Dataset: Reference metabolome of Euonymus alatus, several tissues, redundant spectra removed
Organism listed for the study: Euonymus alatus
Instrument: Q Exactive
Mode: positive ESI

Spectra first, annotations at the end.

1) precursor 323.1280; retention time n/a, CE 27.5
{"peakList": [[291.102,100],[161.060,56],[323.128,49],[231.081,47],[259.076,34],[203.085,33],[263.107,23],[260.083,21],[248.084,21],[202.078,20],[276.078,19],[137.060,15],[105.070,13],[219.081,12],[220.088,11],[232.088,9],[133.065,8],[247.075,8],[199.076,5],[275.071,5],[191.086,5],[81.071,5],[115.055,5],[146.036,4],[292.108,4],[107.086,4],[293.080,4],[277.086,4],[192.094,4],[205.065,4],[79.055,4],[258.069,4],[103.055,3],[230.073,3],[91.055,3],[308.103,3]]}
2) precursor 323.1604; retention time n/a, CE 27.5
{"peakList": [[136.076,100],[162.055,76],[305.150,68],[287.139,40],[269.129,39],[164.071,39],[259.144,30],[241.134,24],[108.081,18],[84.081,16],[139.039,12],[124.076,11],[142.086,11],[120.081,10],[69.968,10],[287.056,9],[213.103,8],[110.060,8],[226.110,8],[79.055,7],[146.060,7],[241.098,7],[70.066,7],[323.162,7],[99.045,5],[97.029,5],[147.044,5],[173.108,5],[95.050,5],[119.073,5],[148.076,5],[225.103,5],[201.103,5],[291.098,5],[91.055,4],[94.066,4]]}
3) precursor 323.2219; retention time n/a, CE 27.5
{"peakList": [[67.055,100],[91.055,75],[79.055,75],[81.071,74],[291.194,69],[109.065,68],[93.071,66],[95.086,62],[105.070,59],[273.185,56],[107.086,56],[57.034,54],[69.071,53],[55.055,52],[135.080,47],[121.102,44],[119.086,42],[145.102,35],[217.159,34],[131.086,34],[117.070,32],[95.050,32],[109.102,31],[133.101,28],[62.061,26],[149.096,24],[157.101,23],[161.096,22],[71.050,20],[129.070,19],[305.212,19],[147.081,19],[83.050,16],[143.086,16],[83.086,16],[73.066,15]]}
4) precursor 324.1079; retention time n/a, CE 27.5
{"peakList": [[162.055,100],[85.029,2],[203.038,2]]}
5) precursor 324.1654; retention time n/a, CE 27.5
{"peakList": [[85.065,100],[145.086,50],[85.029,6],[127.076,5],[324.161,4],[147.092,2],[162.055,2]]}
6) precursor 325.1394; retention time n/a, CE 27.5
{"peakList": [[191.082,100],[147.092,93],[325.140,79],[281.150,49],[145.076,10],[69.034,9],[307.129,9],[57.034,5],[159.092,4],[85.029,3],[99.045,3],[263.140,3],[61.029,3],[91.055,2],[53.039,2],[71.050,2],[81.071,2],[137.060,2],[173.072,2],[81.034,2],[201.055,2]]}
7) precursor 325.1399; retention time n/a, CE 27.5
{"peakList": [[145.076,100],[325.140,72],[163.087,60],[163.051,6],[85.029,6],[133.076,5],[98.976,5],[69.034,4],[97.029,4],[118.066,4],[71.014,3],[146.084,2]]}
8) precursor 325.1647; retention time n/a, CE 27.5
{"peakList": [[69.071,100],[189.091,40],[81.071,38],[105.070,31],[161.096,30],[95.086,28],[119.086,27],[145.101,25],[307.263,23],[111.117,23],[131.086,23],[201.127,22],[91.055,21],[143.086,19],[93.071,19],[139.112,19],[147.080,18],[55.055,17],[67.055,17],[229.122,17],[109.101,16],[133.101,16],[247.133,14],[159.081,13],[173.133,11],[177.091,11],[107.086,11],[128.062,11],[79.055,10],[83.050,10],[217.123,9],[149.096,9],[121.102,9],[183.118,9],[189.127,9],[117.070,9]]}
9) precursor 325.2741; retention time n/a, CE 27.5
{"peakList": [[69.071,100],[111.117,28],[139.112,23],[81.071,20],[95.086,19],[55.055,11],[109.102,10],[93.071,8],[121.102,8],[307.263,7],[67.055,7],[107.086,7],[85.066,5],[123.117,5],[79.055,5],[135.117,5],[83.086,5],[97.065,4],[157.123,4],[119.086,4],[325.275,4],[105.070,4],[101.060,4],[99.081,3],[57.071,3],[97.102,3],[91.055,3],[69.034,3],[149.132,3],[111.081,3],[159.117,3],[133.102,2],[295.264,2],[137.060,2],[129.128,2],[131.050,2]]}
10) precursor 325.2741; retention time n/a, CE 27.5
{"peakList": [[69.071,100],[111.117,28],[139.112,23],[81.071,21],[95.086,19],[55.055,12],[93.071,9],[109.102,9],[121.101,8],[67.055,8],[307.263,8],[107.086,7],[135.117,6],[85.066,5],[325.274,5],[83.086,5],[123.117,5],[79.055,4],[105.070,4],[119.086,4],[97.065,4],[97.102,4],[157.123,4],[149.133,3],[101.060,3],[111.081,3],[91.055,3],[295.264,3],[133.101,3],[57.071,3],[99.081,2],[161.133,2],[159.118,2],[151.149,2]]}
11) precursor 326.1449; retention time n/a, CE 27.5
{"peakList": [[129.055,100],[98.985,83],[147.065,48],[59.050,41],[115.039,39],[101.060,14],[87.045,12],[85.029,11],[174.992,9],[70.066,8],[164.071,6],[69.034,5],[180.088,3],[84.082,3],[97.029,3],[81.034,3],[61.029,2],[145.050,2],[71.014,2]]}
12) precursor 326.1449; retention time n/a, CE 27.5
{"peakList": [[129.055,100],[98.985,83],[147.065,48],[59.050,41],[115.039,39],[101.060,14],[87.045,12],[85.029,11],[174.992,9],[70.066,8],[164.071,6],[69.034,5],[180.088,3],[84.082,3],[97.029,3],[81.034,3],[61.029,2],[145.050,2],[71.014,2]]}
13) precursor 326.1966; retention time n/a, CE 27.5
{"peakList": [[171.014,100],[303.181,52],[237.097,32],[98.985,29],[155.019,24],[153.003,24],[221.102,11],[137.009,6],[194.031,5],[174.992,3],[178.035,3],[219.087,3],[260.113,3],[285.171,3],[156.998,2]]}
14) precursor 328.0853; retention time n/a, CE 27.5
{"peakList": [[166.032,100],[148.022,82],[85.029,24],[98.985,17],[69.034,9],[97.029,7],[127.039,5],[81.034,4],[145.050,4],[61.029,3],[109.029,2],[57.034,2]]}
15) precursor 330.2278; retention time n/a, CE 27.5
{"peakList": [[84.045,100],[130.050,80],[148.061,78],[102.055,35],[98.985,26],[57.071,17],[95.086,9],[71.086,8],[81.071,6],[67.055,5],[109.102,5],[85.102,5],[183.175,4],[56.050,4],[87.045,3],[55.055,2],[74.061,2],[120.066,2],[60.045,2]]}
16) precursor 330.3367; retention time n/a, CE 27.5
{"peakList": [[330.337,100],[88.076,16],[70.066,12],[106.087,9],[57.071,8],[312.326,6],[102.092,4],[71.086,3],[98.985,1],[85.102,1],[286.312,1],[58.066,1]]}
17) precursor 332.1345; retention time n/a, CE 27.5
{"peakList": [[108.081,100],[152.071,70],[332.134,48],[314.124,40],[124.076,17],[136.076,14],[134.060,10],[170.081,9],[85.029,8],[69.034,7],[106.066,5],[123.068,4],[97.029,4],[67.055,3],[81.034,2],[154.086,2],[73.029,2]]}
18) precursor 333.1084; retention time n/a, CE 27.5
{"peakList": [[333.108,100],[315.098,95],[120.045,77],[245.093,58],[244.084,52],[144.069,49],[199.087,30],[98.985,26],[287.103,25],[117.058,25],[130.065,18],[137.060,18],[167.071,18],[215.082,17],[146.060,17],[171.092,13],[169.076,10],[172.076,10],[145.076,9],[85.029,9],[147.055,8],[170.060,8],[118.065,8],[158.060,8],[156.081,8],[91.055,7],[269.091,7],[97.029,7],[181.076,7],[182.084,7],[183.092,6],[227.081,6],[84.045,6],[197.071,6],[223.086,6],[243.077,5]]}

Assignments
1 (323.1280): Composition C20H19O4+; not identified further.
Assigned peaks: 81.071 C6H9+ | 105.070 C8H9+ | 115.055 C9H7+ | 133.065 C9H9O+ | 137.060 C8H9O2+ | 161.060 C10H9O2+ | 191.086 C15H11+ | 199.076 C13H11O2+ | 202.078 C16H10+• | 203.085 C16H11+ | 219.081 C16H11O+ | 231.081 C17H11O+ (C3H8O3 lost) | 247.075 C17H11O2+ (C3H8O2 lost) | 248.084 C17H12O2+• | 259.076 C18H11O2+ (C2H8O2 lost) | 260.083 C18H12O2+• | 263.107 C18H15O2+ (C2H4O2 lost) | 275.071 C18H11O3+ (C2H8O lost) | 276.078 C18H12O3+• | 291.102 C19H15O3+ (CH4O lost) | 323.128 precursor
2 (323.1604): Likely formula C16H22N2O5 ([M+H]+, ion C16H23N2O5+).
Assigned peaks: 70.066 C4H8N+ | 79.055 C6H7+ | 84.081 C5H10N+ | 91.055 C7H7+ | 94.066 C6H8N+ | 95.050 C6H7O+ | 97.029 C5H5O2+ | 99.045 C5H7O2+ | 108.081 C7H10N+ | 110.060 C6H8NO+ | 120.081 C8H10N+ | 124.076 C7H10NO+ | 136.076 C8H10NO+ | 139.039 C7H7O3+ | 142.086 C7H12NO2+ | 146.060 C9H8NO+ | 147.044 C9H7O2+ | 148.076 C9H10NO+ | 162.055 C9H8NO2+ | 164.071 C9H10NO2+ | 173.108 C11H13N2+ | 201.103 C12H13N2O+ | 213.103 C13H13N2O+ | 225.103 C14H13N2O+ (C2H10O4 lost) | 241.098 C14H13N2O2+ (C2H10O3 lost) | 241.134 C15H17N2O+ (CH6O4 lost) | 259.144 C15H19N2O2+ (CH2O2 + H2O lost) | 269.129 C16H17N2O2+ (3 H2O lost) | 287.139 C16H19N2O3+ (2 H2O lost) | 305.150 C16H21N2O4+ (H2O lost) | 323.162 precursor
3 (323.2219): Composition C19H31O4+; not identified further.
Assigned peaks: 55.055 C4H7+ | 57.034 C3H5O+ | 67.055 C5H7+ | 69.071 C5H9+ | 71.050 C4H7O+ | 73.066 C4H9O+ | 79.055 C6H7+ | 81.071 C6H9+ | 83.050 C5H7O+ | 83.086 C6H11+ | 91.055 C7H7+ | 93.071 C7H9+ | 95.050 C6H7O+ | 95.086 C7H11+ | 105.070 C8H9+ | 107.086 C8H11+ | 109.065 C7H9O+ | 109.102 C8H13+ | 117.070 C9H9+ | 119.086 C9H11+ | 121.102 C9H13+ | 129.070 C10H9+ | 131.086 C10H11+ | 133.101 C10H13+ | 135.080 C9H11O+ | 143.086 C11H11+ | 145.102 C11H13+ | 147.081 C10H11O+ | 149.096 C10H13O+ | 157.101 C12H13+ | 161.096 C11H13O+ | 217.159 C15H21O+ | 273.185 C18H25O2+ (CH6O2 lost) | 305.212 C19H29O3+ (H2O lost)
4 (324.1079): Composition C15H18NO7+; not identified further.
Assigned peaks: 162.055 C9H8NO2+
5 (324.1654): Likely formula C13H22O8 ([M+NH4]+, ion C13H26NO8+).
Assigned peaks: 85.029 C4H5O2+ | 85.065 C5H9O+ | 127.076 C7H11O2+ | 145.086 C7H13O3+
6 (325.1394): Likely formula C15H20N2O6 ([M+H]+, ion C15H21N2O6+).
Assigned peaks: 57.034 C3H5O+ | 69.034 C4H5O+ | 145.076 C9H9N2+ | 147.092 C9H11N2+ | 191.082 C10H11N2O2+ | 281.150 C14H21N2O4+ (CO2 lost) | 307.129 C15H19N2O5+ (H2O lost) | 325.140 precursor
Structure candidates for C15H20N2O6 [M+H]+, most likely first: Quinoxalinedione + 2Methyl +, Cc1cc2[nH]c(=O)c(=O)n(CC(O)C(O)C(O)CO)c2cc1C, p=0.20 | Cc1cc2nc(C(=O)O)n(CC(O)C(O)C(O)CO)c2cc1C (in silico), p=0.16 | other, p=0.64
7 (325.1399): Likely formula C15H20N2O6 ([M+H]+, ion C15H21N2O6+).
Assigned peaks: 69.034 C4H5O+ | 85.029 C4H5O2+ | 97.029 C5H5O2+ | 118.066 C8H8N+ | 133.076 C8H9N2+ | 145.076 C9H9N2+ | 163.051 C8H7N2O2+ | 163.087 C9H11N2O+ | 325.140 precursor
Structure candidates for C15H20N2O6 [M+H]+, most likely first: Cc1ccc2nc(COC3OC(CO)C(O)C(O)C3O)[nH]c2c1 (in silico), p=0.14 | other, p=0.86
8 (325.1647): Likely formula C17H24O6 ([M+H]+, ion C17H25O6+).
Assigned peaks: 55.055 C4H7+ | 67.055 C5H7+ | 69.071 C5H9+ | 79.055 C6H7+ | 81.071 C6H9+ | 83.050 C5H7O+ | 91.055 C7H7+ | 93.071 C7H9+ | 95.086 C7H11+ | 105.070 C8H9+ | 107.086 C8H11+ | 109.101 C8H13+ | 111.117 C8H15+ | 117.070 C9H9+ | 119.086 C9H11+ | 121.102 C9H13+ | 128.062 C10H8+• | 131.086 C10H11+ | 133.101 C10H13+ | 139.112 C9H15O+ | 143.086 C11H11+ | 145.101 C11H13+ | 147.080 C10H11O+ | 149.096 C10H13O+ | 159.081 C11H11O+ | 161.096 C11H13O+ | 173.133 C13H17+ | 177.091 C11H13O2+ | 183.118 C14H15+ | 189.091 C12H13O2+ | 189.127 C13H17O+ | 201.127 C14H17O+ | 217.123 C14H17O2+ | 229.122 C15H17O2+ (C2H8O4 lost)
9 (325.2741): Composition C20H37O3+; not identified further.
Assigned peaks: 55.055 C4H7+ | 67.055 C5H7+ | 69.071 C5H9+ | 79.055 C6H7+ | 81.071 C6H9+ | 83.086 C6H11+ | 85.066 C5H9O+ | 93.071 C7H9+ | 95.086 C7H11+ | 97.065 C6H9O+ | 107.086 C8H11+ | 109.102 C8H13+ | 111.117 C8H15+ | 119.086 C9H11+ | 121.102 C9H13+ | 123.117 C9H15+ | 135.117 C10H15+ | 139.112 C9H15O+ | 157.123 C9H17O2+ | 307.263 C20H35O2+ (H2O lost) | 325.275 precursor
10 (325.2741): Composition C20H37O3+; not identified further.
Assigned peaks: 55.055 C4H7+ | 67.055 C5H7+ | 69.071 C5H9+ | 79.055 C6H7+ | 81.071 C6H9+ | 83.086 C6H11+ | 85.066 C5H9O+ | 93.071 C7H9+ | 95.086 C7H11+ | 97.065 C6H9O+ | 105.070 C8H9+ | 107.086 C8H11+ | 109.102 C8H13+ | 111.117 C8H15+ | 119.086 C9H11+ | 121.101 C9H13+ | 123.117 C9H15+ | 135.117 C10H15+ | 139.112 C9H15O+ | 307.263 C20H35O2+ (H2O lost) | 325.274 precursor
11 (326.1449): Likely formula C12H20O9 ([M+NH4]+, ion C12H24NO9+).
Assigned peaks: 59.050 C3H7O+ | 69.034 C4H5O+ | 85.029 C4H5O2+ | 87.045 C4H7O2+ | 101.060 C5H9O2+ | 115.039 C5H7O3+ | 129.055 C6H9O3+ | 147.065 C6H11O4+ | 164.071 C9H10NO2+
12 (326.1449): Likely formula C12H20O9 ([M+NH4]+, ion C12H24NO9+).
Assigned peaks: 59.050 C3H7O+ | 69.034 C4H5O+ | 85.029 C4H5O2+ | 87.045 C4H7O2+ | 101.060 C5H9O2+ | 115.039 C5H7O3+ | 129.055 C6H9O3+ | 147.065 C6H11O4+ | 164.071 C9H10NO2+
13 (326.1966): Unknown.
14 (328.0853): Likely formula C14H17NO6S ([M+H]+, ion C14H18NO6S+). Class: Organooxygen compounds.
Assigned peaks: 69.034 C4H5O+ | 81.034 C5H5O+ | 85.029 C4H5O2+ | 97.029 C5H5O2+ | 127.039 C6H7O3+ | 145.050 C6H9O4+ | 148.022 C8H6NS+ | 166.032 C8H8NOS+
Structure candidates for C14H17NO6S [M+H]+, most likely first: OCC1OC(OCc2nc3ccccc3s2)C(O)C(O)C1O (in silico), p=0.20 | other, p=0.80
15 (330.2278): C17H31NO5, seen as [M+H]+. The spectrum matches glutamate dodecanoic acid, O=C(O)CCC(NC(=O)CCCCCCCCCCC)C(=O)O (MSI level 2). Chain, branch and double-bond positions are not determined.
Assigned peaks: 55.055 C4H7+ | 56.050 C3H6N+ | 57.071 C4H9+ | 67.055 C5H7+ | 71.086 C5H11+ | 81.071 C6H9+ | 84.045 C4H6NO+ | 85.102 C6H13+ | 95.086 C7H11+ | 102.055 C4H8NO2+ | 109.102 C8H13+ | 130.050 C5H8NO3+ | 148.061 C5H10NO4+
16 (330.3367): Composition C20H44NO2+; not identified further.
Assigned peaks: 57.071 C4H9+ | 71.086 C5H11+ | 85.102 C6H13+ | 286.312 C18H40NO+ (C2H4O lost) | 312.326 C20H42NO+ (H2O lost) | 330.337 precursor
17 (332.1345): Composition C14H22NO8+; not identified further. Class: Pyridines and derivatives.
Assigned peaks: 69.034 C4H5O+ | 85.029 C4H5O2+ | 106.066 C7H8N+ | 108.081 C7H10N+ | 124.076 C7H10NO+ | 134.060 C8H8NO+ | 136.076 C8H10NO+ | 152.071 C8H10NO2+ | 170.081 C8H12NO3+ | 314.124 C14H20NO7+ (H2O lost) | 332.134 precursor
18 (333.1084): Likely formula C16H16N2O6 ([M+H]+, ion C16H17N2O6+).
Assigned peaks: 84.045 C4H6NO+ | 85.029 C4H5O2+ | 91.055 C7H7+ | 97.029 C5H5O2+ | 117.058 C8H7N+• | 118.065 C8H8N+ | 120.045 C7H6NO+ | 130.065 C9H8N+ | 137.060 C8H9O2+ | 144.069 C9H8N2+• | 145.076 C9H9N2+ | 146.060 C9H8NO+ | 147.055 C8H7N2O+ | 156.081 C11H10N+ | 158.060 C10H8NO+ | 167.071 C9H11O3+ | 169.076 C11H9N2+ | 170.060 C11H8NO+ | 171.092 C11H11N2+ | 172.076 C11H10NO+ | 181.076 C12H9N2+ | 183.092 C12H11N2+ | 197.071 C12H9N2O+ | 199.087 C12H11N2O+ | 215.082 C12H11N2O2+ | 227.081 C13H11N2O2+ | 243.077 C13H11N2O3+ (C3H6O3 lost) | 244.084 C13H12N2O3+• | 245.093 C13H13N2O3+ (C3H4O3 lost) | 287.103 C15H15N2O4+ (CH2O2 lost) | 315.098 C16H15N2O5+ (H2O lost) | 333.108 precursor
